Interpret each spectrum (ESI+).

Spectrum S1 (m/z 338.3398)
m/z:338.3409; relInt:1000; id:precursor / m/z:321.3142; relInt:375; id:C22H41O+ loss of NH3 / m/z:303.3037; relInt:350; id:C22H39+ loss of H2O + NH3 / m/z:97.1006; relInt:167; id:C7H13+ / m/z:135.1165; relInt:126; id:C10H15+ / m/z:149.1320; relInt:119; id:C11H17+ / m/z:114.0908; relInt:117; id:C6H12NO+ / m/z:111.1164; relInt:112; id:C8H15+
m/z:128.1066; relInt:102; id:C7H14NO+ / m/z:95.0849; relInt:96
Interpretation: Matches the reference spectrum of FA 22:1 amide: C22H43NO, ion [M+H]+. Class: fatty acid amide. Retention 37.3 min.

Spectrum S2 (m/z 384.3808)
m/z:323.3294; relInt:1000; id:C22H43O+ loss of C2H7NO / m/z:384.3818; relInt:519; id:precursor / m/z:366.3712; relInt:156; id:C24H48NO+ loss of H2O / m/z:298.3091; relInt:86; id:C19H40NO+ loss of C5H10O / m/z:354.3720; relInt:34 / m/z:324.3609; relInt:28 / m/z:114.0542; relInt:27 / m/z:338.3765; relInt:22
Interpretation: Likely formula C24H49NO2 ([M+H]+, ion C24H50NO2+). Retention 37.7 min.
Structure candidates for C24H49NO2 [M+H]+, most likely first: NAE 22:0, CCCCCCCCCCCCCCCCCCCCCC(=O)NCCO: 0.29; not listed: 0.71

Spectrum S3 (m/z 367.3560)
m/z:109.1005; relInt:1000; id:C8H13+ / m/z:123.1163; relInt:683; id:C9H15+ / m/z:95.0849; relInt:609; id:C7H11+ / m/z:97.1005; relInt:551; id:C7H13+ / m/z:111.1164; relInt:452; id:C8H15+ / m/z:149.1318; relInt:424; id:C11H17+ / m/z:151.1475; relInt:330; id:C11H19+ / m/z:121.1006; relInt:325; id:C9H13+
m/z:137.1320; relInt:323; id:C10H17+ / m/z:322.3083; relInt:292
Interpretation: Likely formula C24H46O2 ([M+H]+, ion C24H47O2+). Retention 37.8 min.

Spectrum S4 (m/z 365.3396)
m/z:123.1163; relInt:1000; id:C9H15+ / m/z:109.1006; relInt:907; id:C8H13+ / m/z:113.0591; relInt:887; id:C6H9O2+ / m/z:365.3387; relInt:819; id:precursor / m/z:137.1319; relInt:798; id:C10H17+ / m/z:151.1475; relInt:687; id:C11H19+ / m/z:95.0848; relInt:548; id:C7H11+ / m/z:347.3293; relInt:384; id:C24H43O+ loss of H2O
m/z:155.1061; relInt:382; id:C9H15O2+ / m/z:165.1632; relInt:376; id:C12H21+
Interpretation: Composition C24H45O2+; not identified further. Retention 37.9 min.

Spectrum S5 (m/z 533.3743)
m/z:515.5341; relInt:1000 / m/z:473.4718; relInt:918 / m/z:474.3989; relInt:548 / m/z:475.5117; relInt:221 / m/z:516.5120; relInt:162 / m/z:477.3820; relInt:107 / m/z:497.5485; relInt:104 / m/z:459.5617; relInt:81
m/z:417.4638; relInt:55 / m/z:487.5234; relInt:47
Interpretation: Unassigned. Retention 37.9 min.

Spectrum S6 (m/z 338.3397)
m/z:338.3405; relInt:1000; id:precursor / m/z:321.3138; relInt:374; id:C22H41O+ loss of NH3 / m/z:303.3035; relInt:342; id:C22H39+ loss of H2O + NH3 / m/z:97.1005; relInt:162; id:C7H13+ / m/z:135.1163; relInt:124; id:C10H15+ / m/z:114.0908; relInt:120; id:C6H12NO+ / m/z:111.1162; relInt:120; id:C8H15+ / m/z:149.1318; relInt:113; id:C11H17+
m/z:128.1065; relInt:103; id:C7H14NO+ / m/z:95.0849; relInt:100
Interpretation: C22H43NO, seen as [M+H]+: FA 22:1 amide. Double-bond position and branching are not determined. (fatty acid amide). Retention 38.4 min.

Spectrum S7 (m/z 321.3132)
m/z:321.3138; relInt:1000; id:precursor / m/z:303.3037; relInt:274; id:C22H39+ loss of H2O / m/z:97.1006; relInt:255; id:C7H13+ / m/z:95.0849; relInt:228; id:C7H11+ / m/z:109.1007; relInt:201; id:C8H13+ / m/z:111.1163; relInt:168; id:C8H15+ / m/z:135.1165; relInt:130; id:C10H15+ / m/z:123.1164; relInt:126; id:C9H15+
m/z:121.1007; relInt:112; id:C9H13+ / m/z:149.1320; relInt:99; id:C11H17+
Interpretation: Level 3: related to the [M+H-H2O]+ ion of Lactobacillic acid, CCCCCCC1CC1CCCCCCCCCC(=O)O, with +C3H6 (+42.0470 Da). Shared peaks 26, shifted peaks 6. Ion formula C22H41O+. Retention 38.7 min.

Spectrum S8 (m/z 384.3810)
m/z:323.3296; relInt:1000; id:C22H43O+ loss of C2H7NO / m/z:384.3827; relInt:353; id:precursor / m/z:366.3715; relInt:108; id:C24H48NO+ loss of H2O / m/z:146.0807; relInt:34 / m/z:298.3100; relInt:25 / m/z:338.3787; relInt:22
Interpretation: Likely formula C24H49NO2 ([M+H]+, ion C24H50NO2+). Retention 38.7 min.
Structure candidates for C24H49NO2 [M+H]+, most likely first: NAE 22:0, CCCCCCCCCCCCCCCCCCCCCC(=O)NCCO: 0.29; not listed: 0.71

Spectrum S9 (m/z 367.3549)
m/z:109.1006; relInt:1000; id:C8H13+ / m/z:123.1164; relInt:900; id:C9H15+ / m/z:97.1006; relInt:683; id:C7H13+ / m/z:95.0850; relInt:652; id:C7H11+ / m/z:349.2144; relInt:644 / m/z:322.3087; relInt:631 / m/z:111.1163; relInt:600; id:C8H15+ / m/z:149.1315; relInt:402; id:C11H17+
m/z:137.1320; relInt:398; id:C10H17+ / m/z:349.3447; relInt:318; id:C24H45O+ loss of H2O
Interpretation: Likely formula C24H46O2 ([M+H]+, ion C24H47O2+). Retention 38.9 min.

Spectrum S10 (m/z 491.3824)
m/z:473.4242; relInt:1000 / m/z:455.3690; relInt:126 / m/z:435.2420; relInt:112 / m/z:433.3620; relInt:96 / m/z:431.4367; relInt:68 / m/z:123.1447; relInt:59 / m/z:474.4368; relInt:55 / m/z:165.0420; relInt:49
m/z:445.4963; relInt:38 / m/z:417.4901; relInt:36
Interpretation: No confident match or formula. Retention 39.5 min.

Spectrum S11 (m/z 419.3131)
m/z:149.0228; relInt:1000; id:C8H5O3+ / m/z:149.0595; relInt:102; id:C9H9O2+ / m/z:123.1162; relInt:75; id:C9H15+ / m/z:109.1008; relInt:52; id:C8H13+ / m/z:95.0848; relInt:45; id:C7H11+ / m/z:181.0869; relInt:40 / m/z:167.0330; relInt:34 / m/z:137.1312; relInt:29
m/z:111.1163; relInt:28 / m/z:97.1007; relInt:25
Interpretation: Likely formula C26H42O4 ([M+H]+, ion C26H43O4+). Retention 39.6 min.
Structure candidates for C26H42O4 [M+H]+, most likely first: Diisononyl phthalate, CC(C)CCCCCCOC(=O)c1ccccc1C(=O)OCCCCCCC(C)C: 0.24; 2-(16-methylheptadecoxycarbonyl)benzoic acid, CC(C)CCCCCCCCCCCCCCCOC(=O)c1ccccc1C(=O)O: 0.07; 2-octadecoxycarbonylbenzoic acid, CCCCCCCCCCCCCCCCCCOC(=O)c1ccccc1C(=O)O: 0.06; Octyl decyl phthalate, CCCCCCCCCCOC(=O)c1ccccc1C(=O)OCCCCCCCC: 0.04; bis(2,3-dimethylheptan-2-yl) benzene-1,2-dicarboxylate, CCCCC(C)C(C)(C)OC(=O)c1ccccc1C(=O)OC(C)(C)C(C)CCCC: 0.03; not listed: 0.56

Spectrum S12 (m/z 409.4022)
m/z:123.1163; relInt:1000; id:C9H15+ / m/z:109.1007; relInt:775; id:C8H13+ / m/z:151.1475; relInt:589; id:C11H19+ / m/z:95.0848; relInt:559; id:C7H11+ / m/z:111.1163; relInt:535; id:C8H15+ / m/z:97.1005; relInt:534; id:C7H13+ / m/z:137.1319; relInt:508; id:C10H17+ / m/z:165.1630; relInt:235; id:C12H21+
m/z:125.1320; relInt:221; id:C9H17+ / m/z:171.1489; relInt:204
Interpretation: Likely formula C27H52O2 ([M+H]+, ion C27H53O2+). Retention 39.7 min.

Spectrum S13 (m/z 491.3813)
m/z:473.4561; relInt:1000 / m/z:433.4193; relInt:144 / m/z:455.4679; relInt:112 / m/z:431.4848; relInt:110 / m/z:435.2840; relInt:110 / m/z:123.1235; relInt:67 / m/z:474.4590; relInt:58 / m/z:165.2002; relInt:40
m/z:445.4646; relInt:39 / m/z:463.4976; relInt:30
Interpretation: No confident match or formula. Retention 40.4 min.

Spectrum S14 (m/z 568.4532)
m/z:368.3508; relInt:1000; id:C23H46NO2+ / m/z:568.4540; relInt:312; id:precursor / m/z:123.1164; relInt:170; id:C9H15+ / m/z:311.2933; relInt:84; id:C20H39O2+ / m/z:394.3667; relInt:48; id:C25H48NO2+ / m/z:328.3199; relInt:34 / m/z:104.1064; relInt:28
Interpretation: Best ion formula, uncertain: C33H62NO6+. Retention 40.4 min.

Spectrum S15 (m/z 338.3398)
m/z:338.3411; relInt:1000; id:precursor / m/z:321.3142; relInt:161; id:C22H41O+ loss of NH3 / m/z:303.3040; relInt:153; id:C22H39+ loss of H2O + NH3 / m/z:97.1006; relInt:75; id:C7H13+ / m/z:111.1164; relInt:55; id:C8H15+ / m/z:114.0909; relInt:55; id:C6H12NO+ / m/z:135.1165; relInt:54; id:C10H15+ / m/z:149.1320; relInt:51; id:C11H17+
m/z:95.0850; relInt:46 / m/z:109.1007; relInt:45; id:C8H13+
Interpretation: FA 22:1 amide, C22H43NO, [M+H]+ (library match). Compound class: fatty acid amide. Retention 40.5 min.

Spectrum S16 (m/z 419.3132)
m/z:149.0227; relInt:1000; id:C8H5O3+ / m/z:149.0590; relInt:104; id:C9H9O2+ / m/z:123.1162; relInt:100; id:C9H15+ / m/z:109.1006; relInt:83; id:C8H13+ / m/z:181.0850; relInt:52; id:C10H13O3+ / m/z:95.0847; relInt:42; id:C7H11+ / m/z:111.1161; relInt:42; id:C8H15+ / m/z:97.1004; relInt:34
m/z:191.1770; relInt:33 / m/z:149.1332; relInt:27
Interpretation: Likely formula C26H42O4 ([M+H]+, ion C26H43O4+). Likely class: Benzene and substituted derivatives. Retention 40.6 min.
Structure candidates for C26H42O4 [M+H]+, most likely first: Diisononyl phthalate, CC(C)CCCCCCOC(=O)c1ccccc1C(=O)OCCCCCCC(C)C: 0.24; 2-(16-methylheptadecoxycarbonyl)benzoic acid, CC(C)CCCCCCCCCCCCCCCOC(=O)c1ccccc1C(=O)O: 0.07; 2-octadecoxycarbonylbenzoic acid, CCCCCCCCCCCCCCCCCCOC(=O)c1ccccc1C(=O)O: 0.06; Octyl decyl phthalate, CCCCCCCCCCOC(=O)c1ccccc1C(=O)OCCCCCCCC: 0.04; bis(2,3-dimethylheptan-2-yl) benzene-1,2-dicarboxylate, CCCCC(C)C(C)(C)OC(=O)c1ccccc1C(=O)OC(C)(C)C(C)CCCC: 0.03; not listed: 0.56

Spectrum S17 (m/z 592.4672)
m/z:104.1063; relInt:1000; id:C5H14NO+ / m/z:592.4678; relInt:564; id:precursor / m/z:184.0726; relInt:213; id:C5H15NO4P+ / m/z:124.9992; relInt:35
Interpretation: [M+H]+ of LPC O-24:1, C32H66NO6P. Retention 40.8 min.

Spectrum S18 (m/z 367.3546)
m/z:109.1007; relInt:1000; id:C8H13+ / m/z:123.1162; relInt:880; id:C9H15+ / m/z:111.1161; relInt:874; id:C8H15+ / m/z:97.1005; relInt:871; id:C7H13+ / m/z:284.2931; relInt:701 / m/z:95.0848; relInt:682; id:C7H11+ / m/z:349.3463; relInt:672; id:C24H45O+ loss of H2O / m/z:311.1626; relInt:632
m/z:322.3097; relInt:616 / m/z:285.2967; relInt:566
Interpretation: Likely formula C24H46O2 ([M+H]+, ion C24H47O2+). Retention 40.9 min.

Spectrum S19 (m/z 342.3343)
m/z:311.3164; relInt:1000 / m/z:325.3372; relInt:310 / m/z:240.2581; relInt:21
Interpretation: Composition C21H44NO2+; not identified further. Retention 40.9 min.

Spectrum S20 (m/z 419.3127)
m/z:149.0228; relInt:1000; id:C8H5O3+ / m/z:149.0591; relInt:774; id:C9H9O2+ / m/z:123.1164; relInt:216; id:C9H15+ / m/z:109.1006; relInt:194; id:C8H13+ / m/z:95.0848; relInt:118; id:C7H11+ / m/z:137.1318; relInt:111; id:C10H17+ / m/z:401.3363; relInt:95 / m/z:97.1007; relInt:94; id:C7H13+
m/z:111.1164; relInt:92; id:C8H15+ / m/z:401.3853; relInt:79
Interpretation: Likely formula C26H42O4 ([M+H]+, ion C26H43O4+). Likely class: Benzene and substituted derivatives. Retention 41.6 min.
Structure candidates for C26H42O4 [M+H]+, most likely first: Diisononyl phthalate, CC(C)CCCCCCOC(=O)c1ccccc1C(=O)OCCCCCCC(C)C: 0.24; 2-(16-methylheptadecoxycarbonyl)benzoic acid, CC(C)CCCCCCCCCCCCCCCOC(=O)c1ccccc1C(=O)O: 0.07; 2-octadecoxycarbonylbenzoic acid, CCCCCCCCCCCCCCCCCCOC(=O)c1ccccc1C(=O)O: 0.06; Octyl decyl phthalate, CCCCCCCCCCOC(=O)c1ccccc1C(=O)OCCCCCCCC: 0.04; bis(2,3-dimethylheptan-2-yl) benzene-1,2-dicarboxylate, CCCCC(C)C(C)(C)OC(=O)c1ccccc1C(=O)OC(C)(C)C(C)CCCC: 0.03; not listed: 0.56

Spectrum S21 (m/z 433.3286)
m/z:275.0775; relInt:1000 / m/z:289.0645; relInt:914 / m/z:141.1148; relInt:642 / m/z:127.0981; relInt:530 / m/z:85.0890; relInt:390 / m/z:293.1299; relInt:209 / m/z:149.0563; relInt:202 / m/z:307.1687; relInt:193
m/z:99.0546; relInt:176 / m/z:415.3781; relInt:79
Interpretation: Not annotated. Retention 42.0 min.

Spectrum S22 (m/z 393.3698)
m/z:393.3693; relInt:1000; id:precursor / m/z:183.1373; relInt:394; id:C11H19O2+ / m/z:109.1006; relInt:382; id:C8H13+ / m/z:137.1320; relInt:375; id:C10H17+ / m/z:123.1163; relInt:373; id:C9H15+ / m/z:375.3607; relInt:291; id:C26H47O+ loss of H2O / m/z:95.0849; relInt:257; id:C7H11+ / m/z:151.1475; relInt:199; id:C11H19+
m/z:113.0592; relInt:196; id:C6H9O2+ / m/z:111.1162; relInt:194; id:C8H15+
Interpretation: Best ion formula, uncertain: C26H49O2+. Retention 42.5 min.

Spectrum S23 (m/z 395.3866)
m/z:109.1007; relInt:1000; id:C8H13+ / m/z:395.3863; relInt:811; id:precursor / m/z:149.1319; relInt:606; id:C11H17+ / m/z:123.1164; relInt:564; id:C9H15+ / m/z:97.1006; relInt:496; id:C7H13+ / m/z:151.1475; relInt:440; id:C11H19+ / m/z:111.1164; relInt:403; id:C8H15+ / m/z:125.0956; relInt:372; id:C8H13O+
m/z:95.0849; relInt:354; id:C7H11+ / m/z:137.1321; relInt:316; id:C10H17+
Interpretation: Likely formula C26H50O2 ([M+H]+, ion C26H51O2+). Retention 42.6 min.

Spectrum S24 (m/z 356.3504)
m/z:356.3525; relInt:1000; id:precursor / m/z:326.3404; relInt:154; id:C21H44NO+ loss of CH2O / m/z:339.3243; relInt:37; id:C22H43O2+ loss of NH3 / m/z:338.3425; relInt:35 / m/z:338.3711; relInt:28 / m/z:294.3138; relInt:16; id:C20H40N+ loss of C2H6O2 / m/z:300.3243; relInt:14; id:C19H42NO+ loss of C3H4O / m/z:296.3313; relInt:9; id:C20H42N+ loss of C2H4O2
m/z:100.1120; relInt:7; id:C6H14N+ / m/z:298.3454; relInt:7; id:C20H44N+ loss of C2H2O2
Interpretation: Likely formula C22H45NO2 ([M+H]+, ion C22H46NO2+). Retention 42.6 min.

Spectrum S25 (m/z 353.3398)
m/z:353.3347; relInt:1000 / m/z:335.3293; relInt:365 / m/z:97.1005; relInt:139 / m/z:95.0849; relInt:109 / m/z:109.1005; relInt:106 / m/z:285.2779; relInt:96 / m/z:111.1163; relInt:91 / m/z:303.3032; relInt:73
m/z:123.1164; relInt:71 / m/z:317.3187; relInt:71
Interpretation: No annotation. Retention 43.0 min.

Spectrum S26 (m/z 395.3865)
m/z:109.1006; relInt:1000; id:C8H13+ / m/z:395.3867; relInt:963; id:precursor / m/z:149.1319; relInt:637; id:C11H17+ / m/z:123.1164; relInt:500; id:C9H15+ / m/z:97.1005; relInt:482; id:C7H13+ / m/z:151.1476; relInt:418; id:C11H19+ / m/z:111.1162; relInt:414; id:C8H15+ / m/z:125.0956; relInt:366; id:C8H13O+
m/z:95.0848; relInt:364; id:C7H11+ / m/z:137.1320; relInt:289; id:C10H17+
Interpretation: Likely formula C26H50O2 ([M+H]+, ion C26H51O2+). Retention 43.7 min.

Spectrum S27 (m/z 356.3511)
m/z:326.3403; relInt:1000; id:C21H44NO+ loss of CH2O / m/z:338.3736; relInt:267 / m/z:338.3434; relInt:252 / m/z:339.3248; relInt:247; id:C22H43O2+ loss of NH3 / m/z:294.3146; relInt:151; id:C20H40N+ loss of C2H6O2 / m/z:296.3299; relInt:141; id:C20H42N+ loss of C2H4O2 / m/z:308.3304; relInt:124; id:C21H42N+ loss of CH4O2 / m/z:300.3243; relInt:110; id:C19H42NO+ loss of C3H4O
m/z:100.1114; relInt:60; id:C6H14N+ / m/z:212.2389; relInt:42
Interpretation: Likely formula C22H45NO2 ([M+H]+, ion C22H46NO2+). Retention 43.8 min.

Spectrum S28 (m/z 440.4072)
m/z:440.4081; relInt:1000; id:precursor / m/z:340.3195; relInt:571; id:C21H42NO2+ / m/z:300.2884; relInt:141; id:C18H38NO2+ / m/z:283.2621; relInt:104; id:C18H35O2+ / m/z:384.3456; relInt:24; id:C23H46NO3+ loss of C4H8 / m/z:123.1163; relInt:16
Interpretation: Likely formula C27H53NO3 ([M+H]+, ion C27H54NO3+). Retention 44.4 min.
Structure candidates for C27H53NO3 [M+H]+, most likely first: CCCCCCCCCCCCCCCC(=O)OCCN1C(C)(C)CC(O)CC1(C)C (in silico): 0.20; not listed: 0.80

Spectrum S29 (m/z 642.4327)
m/z:91.0535; relInt:1000; id:C7H7+ / m/z:129.0540; relInt:235; id:C6H9O3+ / m/z:111.0434; relInt:166; id:C6H7O2+ / m/z:105.0328; relInt:130; id:C7H5O+ / m/z:95.0847; relInt:58; id:C7H11+ / m/z:109.1008; relInt:37 / m/z:284.3288; relInt:34 / m/z:340.3205; relInt:28
m/z:123.1162; relInt:27 / m/z:97.1001; relInt:20
Interpretation: Likely formula C38H56O7 ([M+NH4]+, ion C38H60NO7+). Retention 44.4 min.
Structure candidates for C38H56O7 [M+NH4]+, most likely first: CCCCCCCCCCCCCCCCCC(=O)OCC(O)C1OC(c2ccccc2)OC2COC(c3ccccc3)OC21: 0.12; CC(C)CCCCCCCCCCCCCCC(=O)OCC(O)C1OC(c2ccccc2)OC2COC(c3ccccc3)OC21: 0.04; not listed: 0.84

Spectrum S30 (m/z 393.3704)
m/z:393.3707; relInt:1000; id:precursor / m/z:183.1372; relInt:611; id:C11H19O2+ / m/z:375.3601; relInt:583; id:C26H47O+ loss of H2O / m/z:137.1319; relInt:576; id:C10H17+ / m/z:123.1162; relInt:531; id:C9H15+ / m/z:109.1006; relInt:468; id:C8H13+ / m/z:151.1474; relInt:299; id:C11H19+ / m/z:95.0848; relInt:294; id:C7H11+
m/z:111.1162; relInt:253; id:C8H15+ / m/z:97.1005; relInt:238; id:C7H13+
Interpretation: Best ion formula, uncertain: C26H49O2+. Retention 44.6 min.

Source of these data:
Source: Homo sapiens
Mass spectrometer: LTQ Orbitrap Velos
Sample metadata: method: lipidomics, positive mode, HSS T3 column, LTQ Orbitrap Velos; material: primary human microvascular endothelial cells; time: 48 h; treatment: icMERS-CoV infection; extract: MPLEx chloroform phase (lipids)
Data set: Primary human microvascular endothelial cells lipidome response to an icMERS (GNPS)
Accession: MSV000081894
